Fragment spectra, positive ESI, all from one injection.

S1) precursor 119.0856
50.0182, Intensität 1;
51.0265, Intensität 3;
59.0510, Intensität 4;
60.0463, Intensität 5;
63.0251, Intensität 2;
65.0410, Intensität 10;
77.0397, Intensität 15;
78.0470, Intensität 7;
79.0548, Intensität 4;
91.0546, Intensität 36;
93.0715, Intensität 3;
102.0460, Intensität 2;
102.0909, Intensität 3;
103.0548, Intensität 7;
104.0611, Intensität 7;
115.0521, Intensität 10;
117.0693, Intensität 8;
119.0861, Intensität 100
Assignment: Ion formula C9H11+; adduct and structure open. Likely class: Benzene and substituted derivatives. Eluted at 0.7 min.
Fragment ions: 78.0470 C6H6+•; 79.0548 C6H7+ loss of C3H4; 91.0546 C7H7+ loss of C2H4; 103.0548 C8H7+ loss of CH4; 104.0611 C8H8+•; 119.0861 precursor

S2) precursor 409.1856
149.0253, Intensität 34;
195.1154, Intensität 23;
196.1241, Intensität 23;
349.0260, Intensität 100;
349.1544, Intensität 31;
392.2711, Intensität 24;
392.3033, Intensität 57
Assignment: Unassigned. Eluted at 0.8 min.

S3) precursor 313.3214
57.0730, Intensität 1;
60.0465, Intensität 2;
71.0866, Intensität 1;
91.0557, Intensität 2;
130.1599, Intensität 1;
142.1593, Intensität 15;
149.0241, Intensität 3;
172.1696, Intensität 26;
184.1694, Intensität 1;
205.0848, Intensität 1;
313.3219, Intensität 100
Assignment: Ion C19H41N2O+, likely [M+H]+ of C19H40N2O; structure open. Likely class: Carboxylic acids and derivatives. Eluted at 1.2 min.
Fragment ions: 142.1593 C9H20N+; 172.1696 C10H22NO+; 184.1694 C11H22NO+; 313.3219 precursor
Structure candidates for C19H40N2O [M+H]+, most likely first: CCCCCCCCNCCC(=O)NCCCCCCCC (in silico) (0.10); none of these (0.90)

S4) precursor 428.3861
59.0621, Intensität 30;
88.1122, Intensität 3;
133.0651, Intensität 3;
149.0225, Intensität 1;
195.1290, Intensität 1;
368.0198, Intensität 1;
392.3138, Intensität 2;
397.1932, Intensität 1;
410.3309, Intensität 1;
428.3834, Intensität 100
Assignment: Unassigned. Eluted at 1.3 min.

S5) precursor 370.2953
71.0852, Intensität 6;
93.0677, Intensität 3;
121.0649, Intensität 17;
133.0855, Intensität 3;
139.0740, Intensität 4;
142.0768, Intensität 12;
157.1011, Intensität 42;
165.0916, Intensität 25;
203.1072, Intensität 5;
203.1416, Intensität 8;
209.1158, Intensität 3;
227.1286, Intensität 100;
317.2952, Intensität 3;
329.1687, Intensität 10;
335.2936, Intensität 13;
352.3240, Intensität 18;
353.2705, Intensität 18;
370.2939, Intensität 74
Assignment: Ion C21H40NO4+, likely [M+NH4]+ of C21H36O4; structure open. Eluted at 1.6 min.
Fragment ions: 71.0852 C5H11+; 121.0649 C8H9O+; 142.0768 C11H10+•; 157.1011 C12H13+; 165.0916 C10H13O2+; 203.1072 C13H15O2+; 227.1286 C12H19O4+; 370.2939 precursor
Structure candidates for C21H36O4 [M+NH4]+, most likely first: CCCCCCC(C)(C)c1ccc(OCCOCCOCCO)cc1 (0.38); none of these (0.62)

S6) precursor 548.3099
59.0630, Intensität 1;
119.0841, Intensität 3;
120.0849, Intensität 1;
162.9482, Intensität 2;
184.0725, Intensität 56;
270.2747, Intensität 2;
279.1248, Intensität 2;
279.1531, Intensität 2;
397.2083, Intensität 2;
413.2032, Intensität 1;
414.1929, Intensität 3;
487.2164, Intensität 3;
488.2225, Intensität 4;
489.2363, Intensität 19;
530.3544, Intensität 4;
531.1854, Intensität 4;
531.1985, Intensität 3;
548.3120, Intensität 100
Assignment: No annotation. Eluted at 1.8 min.

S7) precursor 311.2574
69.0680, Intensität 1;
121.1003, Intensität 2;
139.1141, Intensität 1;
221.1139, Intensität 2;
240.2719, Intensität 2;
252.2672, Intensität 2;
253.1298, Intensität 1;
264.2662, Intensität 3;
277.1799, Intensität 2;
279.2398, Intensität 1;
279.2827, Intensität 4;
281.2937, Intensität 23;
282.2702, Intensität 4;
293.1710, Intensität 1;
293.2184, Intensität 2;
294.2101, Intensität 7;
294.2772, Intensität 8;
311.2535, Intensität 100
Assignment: Unassigned. Eluted at 2.4 min.

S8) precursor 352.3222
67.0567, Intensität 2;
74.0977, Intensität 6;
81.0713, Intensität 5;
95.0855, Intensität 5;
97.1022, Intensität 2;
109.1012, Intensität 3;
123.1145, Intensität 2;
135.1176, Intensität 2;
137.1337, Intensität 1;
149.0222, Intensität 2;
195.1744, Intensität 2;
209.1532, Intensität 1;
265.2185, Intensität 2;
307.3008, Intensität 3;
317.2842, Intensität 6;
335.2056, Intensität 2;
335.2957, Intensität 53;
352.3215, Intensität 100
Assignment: Ion formula C22H42NO2+; adduct and structure open. Eluted at 2.4 min.
Fragment ions: 95.0855 C7H11+; 109.1012 C8H13+; 307.3008 C21H39O+ loss of CH3NO; 317.2842 C22H37O+ loss of H2O + NH3; 335.2957 C22H39O2+ loss of NH3; 352.3215 precursor

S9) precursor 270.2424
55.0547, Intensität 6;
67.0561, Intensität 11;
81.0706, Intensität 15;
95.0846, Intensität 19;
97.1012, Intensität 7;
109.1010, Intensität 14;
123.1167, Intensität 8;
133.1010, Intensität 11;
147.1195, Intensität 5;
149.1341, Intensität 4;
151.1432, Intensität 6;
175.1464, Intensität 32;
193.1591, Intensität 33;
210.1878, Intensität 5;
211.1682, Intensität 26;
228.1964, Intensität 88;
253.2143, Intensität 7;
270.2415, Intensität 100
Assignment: Ion formula C16H32NO2+; adduct and structure open. Eluted at 3.0 min.
Fragment ions: 55.0547 C4H7+; 81.0706 C6H9+; 95.0846 C7H11+; 97.1012 C7H13+; 109.1010 C8H13+; 123.1167 C9H15+; 133.1010 C10H13+; 193.1591 C13H21O+ loss of C3H11NO; 211.1682 C13H23O2+ loss of C3H9N; 228.1964 C13H26NO2+ loss of C3H6; 270.2415 precursor

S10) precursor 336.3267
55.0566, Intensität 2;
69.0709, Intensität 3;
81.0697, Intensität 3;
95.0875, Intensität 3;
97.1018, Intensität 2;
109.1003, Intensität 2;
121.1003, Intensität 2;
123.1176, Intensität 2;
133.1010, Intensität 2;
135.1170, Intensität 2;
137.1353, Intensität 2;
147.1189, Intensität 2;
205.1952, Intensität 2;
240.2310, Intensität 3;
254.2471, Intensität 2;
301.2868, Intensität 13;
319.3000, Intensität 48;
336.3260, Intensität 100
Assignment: Ion formula C22H42NO+; adduct and structure open. Eluted at 3.8 min.
Fragment ions: 81.0697 C6H9+; 109.1003 C8H13+; 121.1003 C9H13+; 123.1176 C9H15+; 133.1010 C10H13+; 135.1170 C10H15+; 205.1952 C15H25+; 240.2310 C15H30NO+ loss of C7H12; 254.2471 C16H32NO+ loss of C6H10; 319.3000 C22H39O+ loss of NH3; 336.3260 precursor

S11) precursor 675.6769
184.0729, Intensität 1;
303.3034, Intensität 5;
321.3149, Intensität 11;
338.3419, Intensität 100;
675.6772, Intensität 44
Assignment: Ion formula C44H87N2O2+; adduct and structure open. Likely class: Fatty Acyls. Eluted at 4.5 min.
Fragment ions: 303.3034 C22H39+; 321.3149 C22H41O+; 338.3419 C22H44NO+; 675.6772 precursor

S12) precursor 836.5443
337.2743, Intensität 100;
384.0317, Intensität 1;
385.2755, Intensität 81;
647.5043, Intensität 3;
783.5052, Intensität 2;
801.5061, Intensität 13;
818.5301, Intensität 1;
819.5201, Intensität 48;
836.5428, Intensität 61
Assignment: Ion formula C46H79NO10P+; adduct and structure open. Likely class: Glycerophospholipids. Eluted at 4.7 min.
Fragment ions: 337.2743 C21H37O3+; 801.5061 C46H74O9P+ loss of H2O + NH3; 819.5201 C46H76O10P+ loss of NH3; 836.5428 precursor

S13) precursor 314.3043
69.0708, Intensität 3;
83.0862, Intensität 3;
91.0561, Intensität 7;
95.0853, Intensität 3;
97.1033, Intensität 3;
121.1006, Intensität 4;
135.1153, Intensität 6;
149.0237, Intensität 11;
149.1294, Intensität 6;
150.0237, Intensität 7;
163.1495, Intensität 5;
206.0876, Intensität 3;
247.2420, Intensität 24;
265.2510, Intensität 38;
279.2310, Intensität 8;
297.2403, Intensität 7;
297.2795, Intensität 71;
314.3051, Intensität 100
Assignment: Ion formula C19H40NO2+; adduct and structure open. Eluted at 4.8 min.
Fragment ions: 83.0862 C6H11+; 95.0853 C7H11+; 121.1006 C9H13+; 247.2420 C18H31+ loss of CH9NO2; 265.2510 C18H33O+ loss of CH7NO; 297.2795 C19H37O2+ loss of NH3; 314.3051 precursor

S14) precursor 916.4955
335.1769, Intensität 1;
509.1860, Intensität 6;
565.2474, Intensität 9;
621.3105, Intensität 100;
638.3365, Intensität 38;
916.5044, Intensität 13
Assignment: No confident match or formula. Eluted at 4.8 min.

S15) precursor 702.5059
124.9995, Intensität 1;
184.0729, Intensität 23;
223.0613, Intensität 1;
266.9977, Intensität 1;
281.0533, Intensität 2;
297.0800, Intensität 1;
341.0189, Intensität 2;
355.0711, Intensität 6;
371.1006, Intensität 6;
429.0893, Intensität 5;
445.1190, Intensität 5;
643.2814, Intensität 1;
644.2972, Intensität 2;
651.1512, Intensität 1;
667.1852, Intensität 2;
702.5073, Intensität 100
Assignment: Level 3: PC 30:2 | C38H72NO8P | [M+H]+. Sum composition; the individual chains are not resolved. Eluted at 4.8 min.
Fragment ions: 184.0729 C5H15NO4P+; 702.5073 precursor

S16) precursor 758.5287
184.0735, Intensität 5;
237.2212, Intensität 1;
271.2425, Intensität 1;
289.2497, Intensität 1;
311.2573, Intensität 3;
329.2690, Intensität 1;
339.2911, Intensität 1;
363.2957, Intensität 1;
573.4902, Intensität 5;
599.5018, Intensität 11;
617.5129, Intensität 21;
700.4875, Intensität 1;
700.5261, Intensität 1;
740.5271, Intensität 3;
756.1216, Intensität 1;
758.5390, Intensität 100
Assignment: Ion formula C41H77NO9P+; adduct and structure open. Likely class: Glycerophospholipids. Eluted at 5.0 min.
Fragment ions: 184.0735 C5H15NO4P+; 311.2573 C19H35O3+; 329.2690 C19H37O4+; 599.5018 C39H67O4+; 617.5129 C39H69O5+; 758.5390 precursor

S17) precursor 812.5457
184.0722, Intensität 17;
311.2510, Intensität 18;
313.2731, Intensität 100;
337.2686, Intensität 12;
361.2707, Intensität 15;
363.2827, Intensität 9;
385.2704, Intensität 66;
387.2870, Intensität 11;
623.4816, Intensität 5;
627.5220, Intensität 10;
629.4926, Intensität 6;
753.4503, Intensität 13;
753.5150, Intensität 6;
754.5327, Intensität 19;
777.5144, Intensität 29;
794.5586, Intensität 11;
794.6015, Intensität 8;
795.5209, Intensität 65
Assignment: Ion formula C44H79NO10P+; adduct and structure open. Eluted at 5.0 min.
Fragment ions: 184.0722 C5H15NO4P+; 313.2731 C19H37O3+; 385.2704 C18H42O6P+; 387.2870 C25H39O3+; 623.4816 C37H68O5P+

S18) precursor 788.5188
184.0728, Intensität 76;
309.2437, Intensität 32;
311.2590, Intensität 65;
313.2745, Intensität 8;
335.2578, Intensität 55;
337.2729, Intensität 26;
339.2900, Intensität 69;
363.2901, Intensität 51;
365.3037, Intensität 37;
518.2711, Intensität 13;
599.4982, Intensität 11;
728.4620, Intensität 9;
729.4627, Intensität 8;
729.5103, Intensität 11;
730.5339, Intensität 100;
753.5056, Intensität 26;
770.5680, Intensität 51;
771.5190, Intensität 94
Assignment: Level 4: C45H75NO8P+. Eluted at 5.1 min.
Fragment ions: 184.0728 C5H15NO4P+; 309.2437 C19H33O3+; 311.2590 C19H35O3+; 313.2745 C19H37O3+; 335.2578 C21H35O3+; 337.2729 C21H37O3+; 339.2900 C21H39O3+; 363.2901 C23H39O3+; 365.3037 C23H41O3+; 728.4620 C42H67NO7P+ loss of C3H8O; 729.5103 C43H72NO6P+•; 753.5056 C45H72NO6P+•; 771.5190 C45H74NO7P+•

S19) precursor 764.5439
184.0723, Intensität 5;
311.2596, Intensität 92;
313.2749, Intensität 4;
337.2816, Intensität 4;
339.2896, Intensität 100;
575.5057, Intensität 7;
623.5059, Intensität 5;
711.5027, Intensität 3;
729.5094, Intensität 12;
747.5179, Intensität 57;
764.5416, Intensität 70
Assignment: Ion formula C40H79NO10P+; adduct and structure open. Likely class: Glycerophospholipids. Eluted at 5.1 min.
Fragment ions: 184.0723 C5H15NO4P+; 311.2596 C22H33N+•; 313.2749 C19H37O3+; 339.2896 C21H39O3+; 575.5057 C37H67O4+; 729.5094 C40H74O9P+ loss of H2O + NH3; 747.5179 C40H76O10P+ loss of NH3; 764.5416 precursor

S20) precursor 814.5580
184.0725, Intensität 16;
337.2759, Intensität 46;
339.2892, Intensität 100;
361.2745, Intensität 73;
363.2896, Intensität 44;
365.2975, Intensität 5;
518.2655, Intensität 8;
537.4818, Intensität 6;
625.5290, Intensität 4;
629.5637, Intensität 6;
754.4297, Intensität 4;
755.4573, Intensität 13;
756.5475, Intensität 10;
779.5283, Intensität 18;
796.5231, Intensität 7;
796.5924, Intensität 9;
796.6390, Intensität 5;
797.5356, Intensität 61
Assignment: Ion formula C44H81NO10P+; adduct and structure open. Eluted at 5.2 min.
Fragment ions: 184.0725 C5H15NO4P+; 337.2759 C24H35N+•; 339.2892 C21H39O3+; 361.2745 C23H37O3+; 363.2896 C23H39O3+; 625.5290 C38H74O4P+; 629.5637 C38H78O4P+; 797.5356 C44H78O10P+ loss of NH3

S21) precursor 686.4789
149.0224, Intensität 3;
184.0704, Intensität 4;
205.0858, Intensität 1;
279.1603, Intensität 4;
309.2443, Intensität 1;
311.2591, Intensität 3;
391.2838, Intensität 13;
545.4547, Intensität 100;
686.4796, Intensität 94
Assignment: Level 3: PE 32:3 | C37H68NO8P | [M+H]+. Only the total of carbons and double bonds is known. Eluted at 5.3 min.
Fragment ions: 391.2838 C24H39O4+; 545.4547 C35H61O4+; 686.4796 precursor

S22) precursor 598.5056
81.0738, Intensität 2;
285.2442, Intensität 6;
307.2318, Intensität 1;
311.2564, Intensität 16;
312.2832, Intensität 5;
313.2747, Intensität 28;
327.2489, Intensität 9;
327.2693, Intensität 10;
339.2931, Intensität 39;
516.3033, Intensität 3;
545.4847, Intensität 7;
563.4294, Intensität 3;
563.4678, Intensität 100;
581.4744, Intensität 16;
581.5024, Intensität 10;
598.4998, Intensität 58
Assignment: Ion C35H68NO6+, likely [M+NH4]+ of C35H64O6; structure open. Likely class: Glycerolipids. Eluted at 5.5 min.
Fragment ions: 311.2564 C19H35O3+; 313.2747 C19H37O3+; 327.2693 C23H35O+; 563.4678 C35H63O5+ loss of H2O + NH3; 581.4744 C35H65O6+ loss of NH3; 598.4998 precursor

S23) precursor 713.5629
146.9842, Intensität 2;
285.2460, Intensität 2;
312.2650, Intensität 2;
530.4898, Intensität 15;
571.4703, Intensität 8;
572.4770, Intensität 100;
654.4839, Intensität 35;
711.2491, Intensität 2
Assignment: Lipid SM 33:0;O2 (C38H79N2O6P, [M+Na]+); chains and positions are not fixed. Eluted at 5.8 min.
Fragment ions: 654.4839 C35H70NNaO6P+ loss of C3H9N

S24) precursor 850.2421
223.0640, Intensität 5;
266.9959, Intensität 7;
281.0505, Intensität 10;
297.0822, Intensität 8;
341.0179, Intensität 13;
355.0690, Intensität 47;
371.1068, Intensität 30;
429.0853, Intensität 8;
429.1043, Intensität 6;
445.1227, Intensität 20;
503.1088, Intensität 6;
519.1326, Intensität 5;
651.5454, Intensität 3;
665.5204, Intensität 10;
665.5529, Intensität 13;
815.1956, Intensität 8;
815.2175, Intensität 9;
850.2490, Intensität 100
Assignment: No confident match or formula. Eluted at 6.2 min.

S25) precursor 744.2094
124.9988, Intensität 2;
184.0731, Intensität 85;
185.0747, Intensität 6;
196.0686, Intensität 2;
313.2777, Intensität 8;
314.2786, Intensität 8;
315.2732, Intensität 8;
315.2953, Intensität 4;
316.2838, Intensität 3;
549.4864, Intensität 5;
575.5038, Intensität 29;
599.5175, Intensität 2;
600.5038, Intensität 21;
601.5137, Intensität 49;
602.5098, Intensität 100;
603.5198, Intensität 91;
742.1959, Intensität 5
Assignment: Unassigned. Eluted at 6.3 min.

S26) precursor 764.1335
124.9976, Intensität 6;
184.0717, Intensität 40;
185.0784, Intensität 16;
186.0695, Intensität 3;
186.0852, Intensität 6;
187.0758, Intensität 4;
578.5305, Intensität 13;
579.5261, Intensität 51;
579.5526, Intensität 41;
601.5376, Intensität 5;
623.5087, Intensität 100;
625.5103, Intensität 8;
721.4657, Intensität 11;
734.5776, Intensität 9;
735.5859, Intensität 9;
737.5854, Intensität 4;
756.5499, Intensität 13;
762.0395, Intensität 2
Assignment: Unassigned. Eluted at 6.5 min.

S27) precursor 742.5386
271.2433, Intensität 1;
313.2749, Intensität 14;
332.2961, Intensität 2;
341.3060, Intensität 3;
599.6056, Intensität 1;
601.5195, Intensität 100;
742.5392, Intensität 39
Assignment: Lipid: PE 36:3 (C41H76NO8P, [M+H]+). Eluted at 6.8 min.
Fragment ions: 313.2749 C19H37O3+; 601.5195 C39H69O4+; 742.5392 precursor

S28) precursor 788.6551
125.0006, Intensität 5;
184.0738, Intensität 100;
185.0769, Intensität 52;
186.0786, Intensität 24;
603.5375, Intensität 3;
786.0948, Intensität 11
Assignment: Level 3: PC O-37:1 | C45H90NO7P | [M+H]+. Eluted at 6.8 min.
Fragment ions: 125.0006 C2H6O4P+; 184.0738 C5H15NO4P+

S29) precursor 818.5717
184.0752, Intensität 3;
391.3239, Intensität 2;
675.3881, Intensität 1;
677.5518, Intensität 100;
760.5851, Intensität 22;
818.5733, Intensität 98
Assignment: Level 3: PE 42:7 | C47H80NO8P | [M+H]+. Sum composition; the individual chains are not resolved. Eluted at 6.9 min.
Fragment ions: 677.5518 C45H73O4+; 818.5733 precursor

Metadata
Sample origin: Homo sapiens
Medium: delipidated serum DMEM
Dose: 200 uM
Material: cells
Method: positive mode QTOF
Genotype: TM6SF2 wild type overexpression
Strain: HuH-7_Lok
Time: 24 hours
Treatment: BSA-oleic acid
Title: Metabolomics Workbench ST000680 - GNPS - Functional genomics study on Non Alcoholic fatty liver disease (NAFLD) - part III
